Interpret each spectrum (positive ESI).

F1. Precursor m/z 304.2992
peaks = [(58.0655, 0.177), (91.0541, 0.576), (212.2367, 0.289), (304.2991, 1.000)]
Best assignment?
Assigned ions: 212.2367 C14H30N+, 91.0541 C7H7+, 58.0655 C3H8N+. Benzododecinium, CCCCCCCCCCCC[N+](C)(C)Cc1ccccc1 or a close isomer (C21H38N, [M]+). Class: Benzene and substituted derivatives. tR 6.2 min.
Structure candidates for C21H38N [M]+, most likely first: Benzododecinium, CCCCCCCCCCCC[N+](C)(C)Cc1ccccc1: 97%; none of these: 3%

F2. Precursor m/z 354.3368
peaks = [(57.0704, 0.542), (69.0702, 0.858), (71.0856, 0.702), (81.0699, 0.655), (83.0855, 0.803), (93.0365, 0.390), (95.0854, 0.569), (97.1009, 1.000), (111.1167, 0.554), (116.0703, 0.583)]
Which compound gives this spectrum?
Ion formula C22H44NO2+; adduct and structure open. tR 7.9 min.

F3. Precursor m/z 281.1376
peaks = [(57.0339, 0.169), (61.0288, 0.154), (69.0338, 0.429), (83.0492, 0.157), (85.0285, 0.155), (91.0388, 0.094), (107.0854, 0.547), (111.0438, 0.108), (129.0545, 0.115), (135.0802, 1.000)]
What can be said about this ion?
Ion formula C15H21O5+; adduct and structure open. tR 5.6 min.
Structure candidates for C15H22O6 [M+H-H2O]+, most likely first: Cc1ccc(C2OC(CO)C(O)C(C(O)CO)O2)cc1C: 27%; Cc1ccc(C2OCC(O)C(C(O)C(O)CO)O2)cc1C: 9%; Cc1ccc(C2OCC(O)C(C(O)C(O)CO)O2)c(C)c1: 7%; none of these: 57%

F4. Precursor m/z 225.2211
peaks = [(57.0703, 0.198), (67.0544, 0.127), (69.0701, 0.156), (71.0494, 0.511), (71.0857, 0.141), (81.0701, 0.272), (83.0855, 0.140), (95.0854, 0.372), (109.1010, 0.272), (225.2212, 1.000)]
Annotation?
Fragment formulas: 95.0854 C7H11+, 71.0494 C4H7O+. Ion formula C15H29O+; adduct and structure open. tR 6.9 min.

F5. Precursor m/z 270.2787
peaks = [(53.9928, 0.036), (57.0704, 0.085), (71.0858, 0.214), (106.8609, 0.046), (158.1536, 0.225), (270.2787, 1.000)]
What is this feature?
Fragment formulas: 158.1536 C9H20NO+, 71.0858 C5H11+, 57.0704 C4H9+. Likely formula C17H35NO ([M+H]+, ion C17H36NO+). tR 7.8 min.
Structure candidates for C17H35NO [M+H]+, most likely first: N,N-bis(2-ethylhexyl)formamide, CCCCC(CC)CN(C=O)CC(CC)CCCC: 28%; N,N-dioctylformamide, CCCCCCCCN(C=O)CCCCCCCC: 6%; N-octylnonanamide, CCCCCCCCNC(=O)CCCCCCCC: 4%; none of these: 62%

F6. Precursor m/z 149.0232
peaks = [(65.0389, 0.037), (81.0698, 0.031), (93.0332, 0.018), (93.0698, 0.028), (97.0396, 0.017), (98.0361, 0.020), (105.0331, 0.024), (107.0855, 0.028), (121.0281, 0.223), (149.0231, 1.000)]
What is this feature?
Ion formula C8H5O3+; adduct and structure open. tR 6.1 min.

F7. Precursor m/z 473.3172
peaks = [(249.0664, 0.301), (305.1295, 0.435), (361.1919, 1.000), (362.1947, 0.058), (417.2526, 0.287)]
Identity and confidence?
Fragments: 361.1919 C21H30O3P+, 305.1295 C17H22O3P+, 249.0664 C13H14O3P+. Likely formula C29H45O3P ([M+H]+, ion C29H46O3P+). Class: Benzene and substituted derivatives. tR 9.1 min.
Structure candidates for C29H45O3P [M+H]+, most likely first: CC(C)(C)c1ccc(OP(C)(=O)Oc2ccc(C(C)(C)C)cc2C(C)(C)C)c(C(C)(C)C)c1: 25%; bis(2,4-ditert-butylphenyl) methyl phosphite, COP(Oc1ccc(C(C)(C)C)cc1C(C)(C)C)Oc1ccc(C(C)(C)C)cc1C(C)(C)C: 14%; Cc1cc(C(C)(C)C)c(OP(O)Oc2ccc(C(C)(C)C)cc2C(C)(C)C)c(C(C)(C)C)c1: 11%; none of these: 50%

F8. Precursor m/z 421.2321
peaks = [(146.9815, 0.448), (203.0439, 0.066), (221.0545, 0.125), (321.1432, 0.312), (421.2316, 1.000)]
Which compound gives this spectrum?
Fragments: 321.1432 C12H27NaO6P+, 146.9815 C2H5NaO4P+. Likely formula C18H39O7P ([M+Na]+, ion C18H39NaO7P+). Class: Organic phosphoric acids and derivatives. tR 6.5 min.
Structure candidates for C18H39O7P [M+Na]+, most likely first: Tri(butoxyethyl)phosphate, CCCCOCCOP(=O)(OCCOCCCC)OCCOCCCC: 17%; none of these: 83%

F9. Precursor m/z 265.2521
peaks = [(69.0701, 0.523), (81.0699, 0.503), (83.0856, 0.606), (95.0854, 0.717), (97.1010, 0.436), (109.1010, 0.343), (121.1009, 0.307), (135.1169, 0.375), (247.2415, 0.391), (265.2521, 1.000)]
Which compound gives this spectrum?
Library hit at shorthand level: FA 18:1 | C18H34O2 | [M+H-H2O]+. The chain is known only by its carbons and double bonds. (fatty acid). tR 6.9 min.

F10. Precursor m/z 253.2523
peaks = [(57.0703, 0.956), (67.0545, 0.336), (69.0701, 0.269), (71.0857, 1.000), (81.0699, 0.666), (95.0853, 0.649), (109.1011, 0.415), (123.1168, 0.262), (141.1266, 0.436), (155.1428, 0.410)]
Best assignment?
Ion formula C17H33O+; adduct and structure open. Class: Fatty Acyls. tR 6.9 min.

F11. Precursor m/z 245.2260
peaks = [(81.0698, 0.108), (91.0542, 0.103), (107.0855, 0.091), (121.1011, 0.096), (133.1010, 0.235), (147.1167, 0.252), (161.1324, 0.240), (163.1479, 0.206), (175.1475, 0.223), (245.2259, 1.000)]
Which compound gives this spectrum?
Ion formula C18H29+; adduct and structure open. tR 7.5 min.

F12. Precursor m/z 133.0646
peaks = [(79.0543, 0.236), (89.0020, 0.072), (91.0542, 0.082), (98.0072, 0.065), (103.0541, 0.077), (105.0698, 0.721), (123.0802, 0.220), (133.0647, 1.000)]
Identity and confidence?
Ion formula C9H9O+; adduct and structure open. Class: Benzene and substituted derivatives. tR 6.1 min.

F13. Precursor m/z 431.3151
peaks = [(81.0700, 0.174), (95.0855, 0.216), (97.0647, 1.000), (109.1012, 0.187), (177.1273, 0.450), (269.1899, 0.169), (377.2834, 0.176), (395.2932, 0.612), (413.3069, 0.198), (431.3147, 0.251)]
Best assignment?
Fragment formulas: 395.2932 C27H39O2+, 377.2834 C27H37O+, 177.1273 C12H17O+, 109.1012 C8H13+, 97.0647 C6H9O+, 95.0855 C7H11+. C27H42O4, [M+H]+: C12CCC3(C)C(C(C)CCCC(C)C(=O)O)CCC3C1C(O)CC1=CC(=O)CCC12C or an isomer (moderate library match). Compound class: Steroids and steroid derivatives. tR 6.2 min.

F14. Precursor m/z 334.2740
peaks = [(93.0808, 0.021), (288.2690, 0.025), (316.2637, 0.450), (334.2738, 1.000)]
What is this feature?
Main product ions: 316.2637 C21H34NO+, 288.2690 C20H34N+. Ion formula C21H36NO2+; adduct and structure open. tR 5.1 min.
Structure candidates for C21H35NO2 [M+H]+, most likely first: Preubetain H, CC(O)CCCCCCCC1CC(O)C(Cc2ccccc2)N1C: 7%; CC(O)C1CCC2C3CCC4N(C)C(=O)CCC4(C)C3CCC12C: 5%; Preubetain I, CCC(O)CCCCCCC1CC(O)C(Cc2ccccc2)N1C: 4%; none of these: 84%

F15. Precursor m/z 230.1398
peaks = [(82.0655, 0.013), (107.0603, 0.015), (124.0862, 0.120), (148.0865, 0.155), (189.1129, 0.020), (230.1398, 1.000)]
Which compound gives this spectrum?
Ion formula C12H16N5+; adduct and structure open. tR 8.0 min.

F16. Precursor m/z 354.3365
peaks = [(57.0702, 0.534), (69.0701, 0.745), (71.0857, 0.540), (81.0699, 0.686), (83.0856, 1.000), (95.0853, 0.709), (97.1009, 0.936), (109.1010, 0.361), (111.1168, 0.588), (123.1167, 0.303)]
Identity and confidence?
Ion formula C22H44NO2+; adduct and structure open. tR 6.6 min.

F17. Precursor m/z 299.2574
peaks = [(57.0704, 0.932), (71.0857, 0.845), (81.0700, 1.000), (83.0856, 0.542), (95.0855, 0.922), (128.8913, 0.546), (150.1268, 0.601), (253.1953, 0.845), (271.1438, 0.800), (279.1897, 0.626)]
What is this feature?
Peaks explained: 95.0855 C7H11+, 81.0700 C6H9+, 57.0704 C4H9+. Likely formula C18H34O3 ([M+H]+, ion C18H35O3+). tR 5.9 min.
Structure candidates for C18H34O3 [M+H]+, most likely first: methyl 2-tetradecyloxirane-2-carboxylate, CCCCCCCCCCCCCCC1(C(=O)OC)CO1: 28%; none of these: 72%

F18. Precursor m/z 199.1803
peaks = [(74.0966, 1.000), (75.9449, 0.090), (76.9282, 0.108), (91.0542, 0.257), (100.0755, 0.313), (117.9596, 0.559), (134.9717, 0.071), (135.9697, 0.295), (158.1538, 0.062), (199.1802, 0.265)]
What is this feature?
Fragment formulas: 158.1538 C9H20NO+, 100.0755 C5H10NO+, 91.0542 C7H7+, 74.0966 C4H12N+. Likely formula C11H22N2O ([M+H]+, ion C11H23N2O+). Class: Organic carbonic acids and derivatives. tR 6.7 min.
Structure candidates for C11H22N2O [M+H]+, most likely first: 3-cyclohexyl-1,1-diethylurea, CCN(CC)C(=O)NC1CCCCC1: 38%; none of these: 62%

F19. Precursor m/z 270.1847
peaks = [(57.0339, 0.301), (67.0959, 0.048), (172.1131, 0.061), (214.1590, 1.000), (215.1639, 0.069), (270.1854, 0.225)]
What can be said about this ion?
Likely formula C18H23NO ([M+H]+, ion C18H24NO+). tR 6.9 min.

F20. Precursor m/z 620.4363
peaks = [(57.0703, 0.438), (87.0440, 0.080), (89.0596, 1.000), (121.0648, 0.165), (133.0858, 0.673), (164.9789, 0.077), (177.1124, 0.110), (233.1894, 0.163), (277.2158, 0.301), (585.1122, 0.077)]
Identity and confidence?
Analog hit: Nonoxynol-9 | CCCCCCCCCc1ccc(OCCOCCOCCOCCOCCOCCOCCOCCOCCO)cc1 | [M+NH4]+ | delta -14.0157 | -CH2. 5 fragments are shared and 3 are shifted. So [M+NH4]+ of C32H58O10. The formula is firmer than the structure. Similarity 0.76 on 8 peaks. tR 6.4 min.

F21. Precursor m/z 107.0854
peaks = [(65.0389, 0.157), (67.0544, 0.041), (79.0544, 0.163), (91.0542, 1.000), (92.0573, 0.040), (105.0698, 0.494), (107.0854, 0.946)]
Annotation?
Ion formula C8H11+; adduct and structure open. tR 5.5 min.

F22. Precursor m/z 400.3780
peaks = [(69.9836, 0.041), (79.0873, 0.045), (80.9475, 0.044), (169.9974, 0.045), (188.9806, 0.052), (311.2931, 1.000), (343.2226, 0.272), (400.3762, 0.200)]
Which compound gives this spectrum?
Ion formula C24H50NO3+; adduct and structure open. tR 7.7 min.
Structure candidates for C24H50NO3 [M]+, most likely first: 2-hydroxyethyl-dimethyl-(2-octadecanoyloxyethyl)azanium, CCCCCCCCCCCCCCCCCC(=O)OCC[N+](C)(C)CCO: 46%; none of these: 54%

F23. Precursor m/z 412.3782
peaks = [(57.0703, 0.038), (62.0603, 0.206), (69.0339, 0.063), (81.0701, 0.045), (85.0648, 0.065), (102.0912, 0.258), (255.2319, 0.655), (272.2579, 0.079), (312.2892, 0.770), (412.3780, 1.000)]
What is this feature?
Likely formula C25H49NO3 ([M+H]+, ion C25H50NO3+). Class: Fatty Acyls. tR 6.4 min.
Structure candidates for C25H49NO3 [M+H]+, most likely first: CCCCCCCCCCCCCC(=O)OCCN1C(C)(C)CC(O)CC1(C)C (in silico): 18%; none of these: 82%

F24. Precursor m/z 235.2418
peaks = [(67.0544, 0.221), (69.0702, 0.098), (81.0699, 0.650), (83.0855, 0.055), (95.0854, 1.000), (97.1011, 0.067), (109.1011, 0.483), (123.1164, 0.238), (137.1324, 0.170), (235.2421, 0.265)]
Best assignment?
Fragment formulas: 109.1011 C8H13+, 95.0854 C7H11+, 81.0699 C6H9+. Ion formula C17H31+; adduct and structure open. tR 7.0 min.
Structure candidates, most likely first: heptadeca-8,10-dien-7-ol, CCCCCCC=CC=CC(O)CCCCCC as [M+H-H2O]+: 14%; heptadeca-9,11-dien-8-ol, CCCCCC=CC=CC(O)CCCCCCC as [M+H-H2O]+: 14%; heptadeca-7,9-dien-6-ol, CCCCCCCC=CC=CC(O)CCCCC as [M+H-H2O]+: 13%; 3Z,6Z,9Z-Heptadecatriene, CCC=CCC=CCC=CCCCCCCC as [M+H]+: 8%; none of these: 51%

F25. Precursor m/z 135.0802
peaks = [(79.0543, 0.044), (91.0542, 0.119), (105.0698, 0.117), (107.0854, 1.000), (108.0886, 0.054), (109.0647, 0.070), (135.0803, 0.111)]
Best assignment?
Ion formula C9H11O+; adduct and structure open. Class: Benzene and substituted derivatives. tR 5.5 min.

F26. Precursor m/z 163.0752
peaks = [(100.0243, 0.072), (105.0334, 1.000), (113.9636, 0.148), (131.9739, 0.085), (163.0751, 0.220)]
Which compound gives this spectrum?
Ion formula C10H11O2+; adduct and structure open. tR 6.5 min.
Structure candidates, most likely first: Benzoylacetone, CC(=O)CC(=O)c1ccccc1 as [M+H]+: 30%; Allyl benzoate, C=CCOC(=O)c1ccccc1 as [M+H]+: 6%; 2-hydroxypropyl benzoate, CC(O)COC(=O)c1ccccc1 as [M+H-H2O]+: 5%; 3-hydroxypropyl benzoate, O=C(OCCCO)c1ccccc1 as [M+H-H2O]+: 3%; none of these: 56%

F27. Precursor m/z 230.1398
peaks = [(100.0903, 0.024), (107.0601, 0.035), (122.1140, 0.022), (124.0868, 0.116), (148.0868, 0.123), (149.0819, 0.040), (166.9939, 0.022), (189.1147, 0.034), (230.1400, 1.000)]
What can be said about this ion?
Assigned ions: 149.0819 C7H9N4+, 148.0868 C8H10N3+, 124.0868 C6H10N3+. Ion formula C12H16N5+; adduct and structure open. Class: Diazines. tR 6.5 min.

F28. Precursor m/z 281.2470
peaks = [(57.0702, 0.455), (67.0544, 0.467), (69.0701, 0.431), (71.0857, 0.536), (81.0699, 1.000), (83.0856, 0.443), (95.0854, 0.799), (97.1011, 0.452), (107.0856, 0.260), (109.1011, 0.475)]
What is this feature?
Ion formula C18H33O2+; adduct and structure open. tR 6.9 min.

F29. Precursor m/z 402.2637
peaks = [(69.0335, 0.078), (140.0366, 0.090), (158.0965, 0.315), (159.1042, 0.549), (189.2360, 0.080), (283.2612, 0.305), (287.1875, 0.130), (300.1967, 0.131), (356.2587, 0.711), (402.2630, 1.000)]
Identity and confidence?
Likely formula C24H35NO4 ([M+H]+, ion C24H36NO4+). tR 6.6 min.

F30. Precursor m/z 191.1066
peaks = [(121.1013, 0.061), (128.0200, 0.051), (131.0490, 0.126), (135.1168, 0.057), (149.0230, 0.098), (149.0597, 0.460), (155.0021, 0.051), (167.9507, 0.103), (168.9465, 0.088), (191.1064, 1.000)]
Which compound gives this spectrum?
Ion formula C12H15O2+; adduct and structure open. tR 5.2 min.
Structure candidates for C12H14O2 [M+H]+, most likely first: Isopropyl cinnamate, CC(C)OC(=O)C=Cc1ccccc1: 30%; Propyl cinnamate, CCCOC(=O)C=Cc1ccccc1: 7%; none of these: 63%

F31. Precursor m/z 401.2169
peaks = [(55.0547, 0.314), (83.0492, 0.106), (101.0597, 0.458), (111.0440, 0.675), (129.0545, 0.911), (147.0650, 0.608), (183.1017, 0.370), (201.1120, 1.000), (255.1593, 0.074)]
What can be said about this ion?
Ion formula C20H33O8+; adduct and structure open. Class: Carboxylic acids and derivatives. tR 5.4 min.

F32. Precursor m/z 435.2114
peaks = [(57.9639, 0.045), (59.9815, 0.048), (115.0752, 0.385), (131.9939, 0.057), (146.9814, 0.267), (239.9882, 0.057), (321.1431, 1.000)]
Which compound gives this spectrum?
Likely formula C18H37O8P ([M+Na]+, ion C18H37NaO8P+). Class: Organic phosphoric acids and derivatives. tR 6.2 min.
Structure candidates for C18H37O8P [M+Na]+, most likely first: bis(2-butoxyethyl) 2-(4-oxobutoxy)ethyl phosphate, CCCCOCCOP(=O)(OCCOCCCC)OCCOCCCC=O: 11%; CCCCOCCOP(=O)(OCCOCCCC)OCCOC(=O)CCC (in silico): 8%; CCCCOCCOP(=O)(OCCOCCCC)OCCOC(=O)C(C)C (in silico): 3%; none of these: 78%

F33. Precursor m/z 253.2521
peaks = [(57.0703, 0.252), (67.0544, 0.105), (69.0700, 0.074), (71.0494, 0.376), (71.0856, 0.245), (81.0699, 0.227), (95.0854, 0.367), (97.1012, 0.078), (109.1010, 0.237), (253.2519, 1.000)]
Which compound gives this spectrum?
Ion formula C17H33O+; adduct and structure open. tR 7.6 min.

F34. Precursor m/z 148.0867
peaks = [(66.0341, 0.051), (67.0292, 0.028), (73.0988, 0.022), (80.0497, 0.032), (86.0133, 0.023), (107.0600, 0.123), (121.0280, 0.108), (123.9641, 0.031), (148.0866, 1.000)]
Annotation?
Main product ions: 107.0600 C6H7N2+, 80.0497 C5H6N+, 67.0292 C3H3N2+, 66.0341 C4H4N+. Ion formula C8H10N3+; adduct and structure open. tR 8.1 min.

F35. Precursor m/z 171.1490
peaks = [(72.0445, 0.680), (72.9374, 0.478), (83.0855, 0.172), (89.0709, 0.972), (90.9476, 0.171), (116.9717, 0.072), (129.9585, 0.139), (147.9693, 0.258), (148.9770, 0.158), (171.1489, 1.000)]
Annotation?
Likely formula C9H18N2O ([M+H]+, ion C9H19N2O+). tR 9.3 min.
Structure candidates for C9H18N2O [M+H]+, most likely first: 3-Cyclohexyl-1,1-dimethylurea, CN(C)C(=O)NC1CCCCC1: 42%; none of these: 58%

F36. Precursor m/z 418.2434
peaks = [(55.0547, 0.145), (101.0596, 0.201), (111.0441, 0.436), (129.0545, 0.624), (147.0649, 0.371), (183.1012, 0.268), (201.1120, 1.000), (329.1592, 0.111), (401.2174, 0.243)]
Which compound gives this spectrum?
Ion formula C20H36NO8+; adduct and structure open. tR 5.4 min.

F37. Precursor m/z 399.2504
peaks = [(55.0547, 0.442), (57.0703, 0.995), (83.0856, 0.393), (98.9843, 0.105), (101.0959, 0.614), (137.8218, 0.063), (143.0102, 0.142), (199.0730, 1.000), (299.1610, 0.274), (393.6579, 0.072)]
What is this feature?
Tri(butoxyethyl)phosphate, CCCCOCCOP(=O)(OCCOCCCC)OCCOCCCC; C18H39O7P, [M+H]+. No standard was run. Class: Organic phosphoric acids and derivatives. tR 6.5 min.
Structure candidates for C18H39O7P [M+H]+, most likely first: Tri(butoxyethyl)phosphate, CCCCOCCOP(=O)(OCCOCCCC)OCCOCCCC: 97%; none of these: 3%

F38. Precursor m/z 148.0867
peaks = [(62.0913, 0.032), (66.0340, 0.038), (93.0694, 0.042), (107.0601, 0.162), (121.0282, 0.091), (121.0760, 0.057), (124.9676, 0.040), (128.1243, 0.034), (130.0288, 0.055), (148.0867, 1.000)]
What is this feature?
Ion formula C8H10N3+; adduct and structure open. tR 7.6 min.

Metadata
Organism: Homo sapiens
Instrument: Q Exactive
Sample metadata: time: Visit1; extract: methanol-water (4:1); sampling clock time: 17:20; clinical group: sleep deprivation; material: blood plasma; method: C18 positive mode Q Exactive
Title: ONR Primary - Human-Plasma
